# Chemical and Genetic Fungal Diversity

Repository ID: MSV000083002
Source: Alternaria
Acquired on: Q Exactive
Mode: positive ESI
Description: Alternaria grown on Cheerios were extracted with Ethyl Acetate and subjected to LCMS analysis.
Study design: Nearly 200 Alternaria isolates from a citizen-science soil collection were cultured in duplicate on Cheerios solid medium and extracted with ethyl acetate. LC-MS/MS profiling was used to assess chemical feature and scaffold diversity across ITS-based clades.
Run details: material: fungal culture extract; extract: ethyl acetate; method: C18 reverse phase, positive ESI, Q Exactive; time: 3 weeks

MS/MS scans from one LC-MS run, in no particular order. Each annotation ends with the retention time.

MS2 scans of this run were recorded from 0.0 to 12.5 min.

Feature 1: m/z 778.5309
67.054: 86 "C5H7+"
69.070: 51 "C5H9+"
81.070: 110 "C6H9+"
86.096: 455 "C5H12N+"
95.085: 102 "C7H11+"
146.981: 1000 "C2H5NaO4P+"
184.073: 147
188.008: 48 "C4H8NNaO4P+"
573.486: 105
595.468: 349
596.471: 73
719.459: 223 "C39H69NaO8P+ (C3H9N lost)"
720.461: 48
778.532: 198 "C42H78NNaO8P+ (precursor)"
Result: Ion C42H78NNaO8P+, likely [M+Na]+ of C42H78NO8P; structure open. Likely class: Glycerophospholipids. tR 9.07 min.

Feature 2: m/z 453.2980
55.054: 119 "C4H7+"
81.070: 66 "C6H9+"
85.065: 1000 "C5H9O+"
99.080: 130 "C6H11O+"
109.101: 203 "C8H13+"
155.106: 73 "C9H15O2+"
173.096: 143 "C12H13O+"
203.106: 67 "C13H15O2+"
267.174: 115 "C19H23O+ (C10H18O3 lost)"
297.184: 99 "C20H25O2+ (C9H16O2 lost)"
298.192: 268 "C20H26O2+•"
299.198: 93
435.288: 72 "C29H39O3+ (H2O lost)"
453.299: 694 "C29H41O4+ (precursor)"
Result: Best ion formula, uncertain: C29H41O4+. tR 6.57 min.

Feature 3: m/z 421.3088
57.070: 180 "C4H9+"
69.070: 1000 "C5H9+"
83.085: 275 "C6H11+"
95.085: 204 "C7H11+"
107.085: 156 "C8H11+"
173.096: 140 "C12H13O+"
211.111: 161 "C15H15O+"
225.127: 236 "C16H17O+ (C13H24O lost)"
237.127: 224 "C17H17O+ (C12H24O lost)"
263.142: 349 "C19H19O+ (C10H22O lost)"
264.150: 370 "C19H20O+•"
265.157: 239 "C19H21O+ (C10H20O lost)"
389.283: 411 "C28H37O+ (CH4O lost)"
421.310: 157 "C29H41O2+ (precursor)"
Result: Best ion formula, uncertain: C29H41O2+. tR 9.19 min.

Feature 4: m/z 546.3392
67.054: 38
69.070: 35
81.070: 51 "C6H9+"
83.085: 26
95.085: 48 "C7H11+"
124.073: 26
166.083: 39
192.063: 1000 "C8H11NNaO3+"
193.066: 39
210.073: 299 "C8H13NNaO4+"
337.272: 119 "C21H37O3+"
377.265: 117 "C21H38NaO4+ (C8H11NO3 lost)"
445.255: 79 "C24H38NaO6+ (C5H11NO lost)"
546.339: 236 "C29H49NNaO7+ (precursor)"
Result: Ion C29H49NNaO7+, likely [M+Na]+ of C29H49NO7; structure open. tR 8.29 min.

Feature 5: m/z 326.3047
57.070: 91 "C4H9+"
62.060: 164 "C2H8NO+"
71.085: 58 "C5H11+"
81.070: 32
83.085: 34
85.101: 36
88.075: 661 "C4H10NO+"
95.085: 47 "C7H11+"
102.091: 43 "C5H12NO+"
109.101: 35
261.894: 31
284.294: 1000 "C18H38NO+ (C2H2O lost)"
285.297: 374
326.304: 331 "C20H40NO2+ (precursor)"
Result: Ion formula C20H40NO2+; adduct and structure open. tR 8.50 min.

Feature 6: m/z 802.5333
67.054: 99 "C5H7+"
81.070: 115 "C6H9+"
86.096: 555 "C5H12N+"
93.070: 66 "C7H9+"
95.085: 109 "C7H11+"
146.981: 1000 "C2H5NaO4P+"
184.073: 921
185.077: 84
597.486: 77 "C39H65O4+"
619.467: 361
620.470: 91
743.459: 197 "C41H69NaO8P+ (C3H9N lost)"
744.462: 60
802.532: 186 "C44H78NNaO8P+ (precursor)"
Result: Ion formula C44H78NNaO8P+; adduct and structure open. tR 8.44 min.

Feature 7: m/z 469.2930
97.065: 395 "C6H9O+"
99.080: 210 "C6H11O+"
109.065: 150 "C7H9O+"
109.101: 306 "C8H13+"
155.106: 149 "C9H15O2+"
201.090: 499 "C13H13O2+"
203.106: 918 "C13H15O2+"
217.122: 215 "C14H17O2+"
269.189: 193 "C19H25O+"
353.246: 169 "C24H33O2+ (C5H8O3 lost)"
429.298: 1000
441.262: 191 "C27H37O5+ (C2H4 lost)"
451.284: 196 "C29H39O4+ (H2O lost)"
469.292: 690 "C29H41O5+ (precursor)"
Result: The ion is best explained as C29H41O5+. tR 6.30 min.

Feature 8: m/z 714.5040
57.070: 189 "C4H9+"
67.054: 261 "C5H7+"
69.070: 185 "C5H9+"
81.070: 393 "C6H9+"
83.085: 182 "C6H11+"
93.070: 190 "C7H9+"
95.085: 387 "C7H11+"
109.101: 175 "C8H13+"
121.101: 167 "C9H13+"
177.088: 162
280.262: 168 "C18H34NO+"
306.278: 293 "C20H36NO+"
573.485: 1000 "C37H65O4+ (C2H8NO4P lost)"
574.488: 273
Result: [M+H]+ of PE 34:3, C39H72NO8P (rule-based lipid annotation). tR 8.86 min.

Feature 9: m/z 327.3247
57.070: 280 "C4H9+"
69.070: 438 "C5H9+"
71.085: 233 "C5H11+"
81.070: 411 "C6H9+"
83.085: 405 "C6H11+"
85.101: 149 "C6H13+"
95.085: 1000 "C7H11+"
97.101: 396 "C7H13+"
109.101: 608 "C8H13+"
111.117: 320 "C8H15+"
123.116: 556 "C9H15+"
137.132: 258 "C10H17+ (C11H26O2 lost)"
151.148: 152 "C11H19+ (C10H24O2 lost)"
291.304: 175 "C21H39+ (2 H2O lost)"
Result: Ion C21H43O2+, likely [M+H]+ of C21H42O2; structure open. tR 8.14 min.

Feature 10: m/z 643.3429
87.044: 8
89.059: 7
135.080: 7
177.088: 6
311.109: 253 "C13H20NaO7+"
312.113: 17
355.223: 140 "C21H32NaO3+"
356.227: 16
390.070: 10
396.248: 8
446.129: 8
481.292: 7
643.342: 1000 "C34H52NaO10+ (precursor)"
Result: Ion C34H52NaO10+, likely [M+Na]+ of C34H52O10; structure open. Likely class: Prenol lipids. tR 6.89 min.

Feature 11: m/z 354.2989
67.054: 440 "C5H7+"
69.070: 699 "C5H9+"
71.085: 795 "C5H11+"
81.070: 790 "C6H9+"
83.085: 442 "C6H11+"
95.085: 712 "C7H11+"
96.080: 381 "C6H10N+"
97.101: 387 "C7H13+"
99.080: 608 "C6H11O+"
109.101: 419 "C8H13+"
147.116: 467 "C11H15+"
200.128: 375 "C10H18NO3+ (C11H22 lost)"
276.268: 1000 "C19H34N+ (C2H6O3 lost)"
294.278: 362 "C19H36NO+ (C2H4O2 lost)"
Result: Ion C21H40NO3+, likely [M+H]+ of C21H39NO3; structure open. tR 6.47 min.

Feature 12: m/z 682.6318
60.044: 730 "C2H6NO+"
81.070: 121 "C6H9+"
86.060: 106 "C4H8NO+"
95.085: 154 "C7H11+"
119.085: 1000 "C9H11+"
120.089: 289
264.268: 496 "C18H34N+"
265.252: 149 "C18H33O+"
282.278: 864 "C18H36NO+"
300.289: 310 "C18H38NO2+"
611.267: 108
646.611: 117 "C42H80NO3+ (2 H2O lost)"
664.621: 520 "C42H82NO4+ (H2O lost)"
665.626: 160
Result: Ion C42H84NO5+, likely [M+H]+ of C42H83NO5; structure open. Likely class: Sphingolipids. tR 10.35 min.

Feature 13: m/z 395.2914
57.070: 57 "C4H9+"
69.070: 300 "C5H9+"
81.070: 39 "C6H9+"
83.085: 91 "C6H11+"
95.085: 32 "C7H11+"
109.101: 34 "C8H13+"
125.132: 34 "C9H17+"
182.117: 71
199.148: 30 "C15H19+ (C10H21NaO2 lost)"
211.148: 38 "C16H19+ (C9H21NaO2 lost)"
213.163: 36 "C16H21+ (C9H19NaO2 lost)"
251.179: 37
377.320: 35
395.290: 1000 "C25H40NaO2+ (precursor)"
Result: Ion formula C25H40NaO2+; adduct and structure open. Another ion of the same compound would help confirm this. tR 8.65 min.

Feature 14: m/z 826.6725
81.070: 50 "C6H9+"
93.070: 41 "C7H9+"
94.065: 44 "C6H8N+"
95.085: 53 "C7H11+"
121.101: 38
184.073: 50
245.226: 40
250.252: 67 "C17H32N+"
262.252: 1000 "C18H32N+"
263.256: 107
280.263: 88 "C18H34NO+"
628.600: 177 "C42H78NO2+ (C6H14O7 lost)"
629.604: 58
646.611: 93 "C42H80NO3+ (C6H12O6 lost)"
Result: Ion C48H92NO9+, likely [M+H]+ of C48H91NO9; structure open. Likely class: Sphingolipids. tR 9.27 min.

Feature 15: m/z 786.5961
60.081: 25
86.096: 107 "C5H12N+"
124.999: 46 "C2H6O4P+"
184.073: 1000 "C5H15NO4P+"
185.076: 104
186.077: 56
Result: Lipid: PC 36:2 (C44H84NO8P, [M+H]+). tR 9.50 min.

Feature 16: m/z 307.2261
67.054: 153 "C5H7+"
69.070: 123 "C5H9+"
81.033: 209 "C5H5O+"
81.070: 266 "C6H9+"
83.085: 413 "C6H11+"
93.070: 116 "C7H9+"
95.049: 198 "C6H7O+"
95.085: 163 "C7H11+"
107.085: 128 "C8H11+"
109.065: 517 "C7H9O+ (C12H22O2 lost)"
137.059: 675
165.127: 385 "C11H17O+ (C8H14O2 lost)"
275.200: 133
307.226: 1000 "C19H31O3+ (precursor)"
Result: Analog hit: FA 18:4 | [M+H]+ | delta +30.0106 | +CH2O. Formula C19H30O3, [M+H]+. Treat the relationship as a lead only. tR 6.53 min.

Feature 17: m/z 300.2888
56.050: 64
57.071: 75
62.061: 72
69.071: 63
71.086: 71
81.071: 80
95.085: 72 "C7H11+"
109.101: 60 "C8H13+ (C10H25NO2 lost)"
244.263: 148 "C15H34NO+ (C3H4O lost)"
252.268: 153 "C17H34N+ (CH4O2 lost)"
259.059: 180
264.268: 111 "C18H34N+ (2 H2O lost)"
282.278: 1000 "C18H36NO+ (H2O lost)"
283.282: 128
Result: Ion C18H38NO2+, likely [M+H]+ of C18H37NO2; structure open. tR 6.15 min.

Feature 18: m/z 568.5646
60.044: 249
67.054: 91
81.070: 161
83.085: 81
95.085: 169 "C7H11+"
109.101: 89 "C8H13+"
184.169: 111
201.163: 112
266.283: 378 "C18H36N+"
284.294: 1000 "C18H38NO+"
285.297: 87
550.554: 863 "C36H72NO2+ (H2O lost)"
551.558: 158
568.563: 112 "C36H74NO3+ (precursor)"
Result: Level 3: C36H73NO3 | [M+H]+ | Cer 36:0;O2 or isomer. Sum composition; the individual chains are not resolved. Class: ceramide. tR 9.48 min.

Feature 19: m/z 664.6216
57.070: 148 "C4H9+"
60.045: 1000 "C2H6NO+"
67.054: 134 "C5H7+"
69.070: 148 "C5H9+"
81.070: 179 "C6H9+"
95.085: 202 "C7H11+"
262.252: 468 "C18H32N+"
280.263: 461 "C18H34NO+"
298.273: 367 "C18H36NO2+"
316.284: 143 "C18H38NO3+"
496.269: 134
646.611: 750 "C42H80NO3+ (H2O lost)"
647.615: 210
664.621: 177 "C42H82NO4+ (precursor)"
Result: Ion C42H82NO4+, likely [M+H]+ of C42H81NO4; structure open. tR 10.26 min.

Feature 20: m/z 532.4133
57.070: 91 "C4H9+"
69.070: 435 "C5H9+"
83.085: 112 "C6H11+"
145.100: 77 "C11H13+"
156.101: 242 "C8H14NO2+"
157.101: 123 "C12H13+"
168.102: 107 "C9H14NO2+"
196.133: 95 "C11H18NO2+"
220.133: 78 "C13H18NO2+"
236.164: 126 "C14H22NO2+"
276.195: 104 "C17H26NO2+"
312.195: 106 "C20H26NO2+"
408.288: 200 "C27H38NO2+ (C9H16 lost)"
532.413: 1000 "C36H54NO2+ (precursor)"
Result: The ion is best explained as C36H54NO2+. tR 10.39 min.

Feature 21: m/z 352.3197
57.070: 183 "C4H9+"
67.054: 524 "C5H7+"
69.070: 286 "C5H9+"
81.070: 844 "C6H9+"
83.085: 291 "C6H11+"
95.085: 1000 "C7H11+"
97.101: 211 "C7H13+"
109.101: 605 "C8H13+"
121.101: 174 "C9H13+"
123.116: 319 "C9H15+"
135.117: 178 "C10H15+"
137.096: 285 "C9H13O+"
335.293: 925 "C22H39O2+ (NH3 lost)"
352.320: 231 "C22H42NO2+ (precursor)"
Result: Ion C22H42NO2+, likely [M+NH4]+ of C22H38O2; structure open. Likely class: Fatty Acyls. tR 7.74 min.

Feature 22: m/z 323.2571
62.060: 98
69.070: 103 "C5H9+"
81.070: 91 "C6H9+"
83.085: 79 "C6H11+"
93.070: 55 "C7H9+"
95.085: 105 "C7H11+"
97.101: 83 "C7H13+"
107.085: 100 "C8H11+"
109.101: 63 "C8H13+"
121.101: 68 "C9H13+"
167.143: 53 "C11H19O+ (C9H16O2 lost)"
282.278: 157
305.247: 167 "C20H33O2+ (H2O lost)"
323.257: 1000 "C20H35O3+ (precursor)"
Result: Ion formula C20H35O3+; adduct and structure open. tR 8.13 min.
